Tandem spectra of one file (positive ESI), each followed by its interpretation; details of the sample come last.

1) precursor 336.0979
1. 108.0443 [3%] C6H6NO+
2. 120.0444 [8%] C7H6NO+
3. 147.0552 [8%] C8H7N2O+
4. 175.0504 [76%] C9H7N2O2+
5. 176.0543 [3%]
6. 189.0658 [8%] C10H9N2O2+
7. 199.0503 [4%] C11H7N2O2+
8. 200.0574 [3%]
9. 201.0645 [2%]
10. 217.0614 [4%] C11H9N2O3+
11. 227.0444 [2%]
12. 263.0818 [27%] C16H11N2O2+ (loss of C2H3NO2)
13. 290.0936 [4%] C17H12N3O2+ (loss of CH2O2)
14. 291.0752 [9%]
15. 301.0827 [2%]
16. 318.0867 [20%] C18H12N3O3+ (loss of H2O)
17. 319.0712 [8%] C18H11N2O4+ (loss of NH3)
18. 329.7173 [2%]
19. 336.0976 [100%] C18H14N3O4+ precursor
ID: Ion C18H14N3O4+, likely [M+H]+ of C18H13N3O4; structure open. Estimated probability 0.85. Retention 2.7 min.

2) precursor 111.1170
1. 55.0548 [24%] C4H7+ (loss of C4H8)
2. 57.0704 [4%]
3. 69.0703 [100%] C5H9+ (loss of C3H6)
4. 70.9421 [32%]
5. 70.9581 [5%]
6. 83.0856 [4%]
7. 88.9525 [11%]
ID: Composition C8H15+; not identified further. Estimated probability 1.00. Retention 2.2 min.

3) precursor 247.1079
1. 66.0866 [4%]
2. 84.0256 [4%]
3. 87.9917 [4%]
4. 111.9421 [5%]
5. 147.0918 [21%] C9H11N2+
6. 173.0707 [9%] C10H9N2O+ (loss of C3H6O2)
7. 199.0042 [4%]
8. 201.0658 [100%] C11H9N2O2+ (loss of C2H6O)
9. 219.1329 [5%]
10. 224.9281 [5%]
11. 247.1079 [73%] C13H15N2O3+ precursor
ID: Ion C13H15N2O3+, likely [M+H]+ of C13H14N2O3; structure open. Estimated probability 0.93. Retention 2.7 min.

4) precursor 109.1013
1. 55.0548 [6%] C4H7+ (loss of C4H6)
2. 67.0546 [95%] C5H7+ (loss of C3H6)
3. 68.0580 [3%]
4. 69.0702 [4%] C5H9+ (loss of C3H4)
5. 79.0544 [5%] C6H7+ (loss of C2H6)
6. 81.0701 [30%] C6H9+ (loss of C2H4)
7. 87.0042 [7%]
8. 107.0856 [4%]
9. 109.1013 [100%] C8H13+ precursor
ID: Composition C8H13+; not identified further. Estimated probability 1.00. Retention 2.7 min.

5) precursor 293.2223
1. 84.0809 [9%] C5H10N+
2. 118.0647 [3%]
3. 123.1169 [4%] C9H15+
4. 128.1070 [3%]
5. 136.0758 [89%] C8H10NO+
6. 153.1021 [15%] C8H13N2O+
7. 156.8201 [2%]
8. 158.1543 [14%] C9H20NO+
9. 159.0499 [2%]
10. 184.1697 [79%] C11H22NO+
11. 185.1736 [3%]
12. 193.1337 [18%] C11H17N2O+
13. 219.1493 [3%]
14. 228.9157 [2%]
15. 284.9100 [2%]
16. 293.2223 [100%] C17H29N2O2+ precursor
ID: Ion C17H29N2O2+, likely [M+H]+ of C17H28N2O2; structure open. Estimated probability 0.92. Retention 2.3 min.

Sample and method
Instrument: Q Exactive
Run type: standard
Material: Sigma chemical standard mixture
Method: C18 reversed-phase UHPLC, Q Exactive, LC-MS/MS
Data set: ONR - Primary - Standards
Tags: metabolomics, ONR, SEED, Standards
Repository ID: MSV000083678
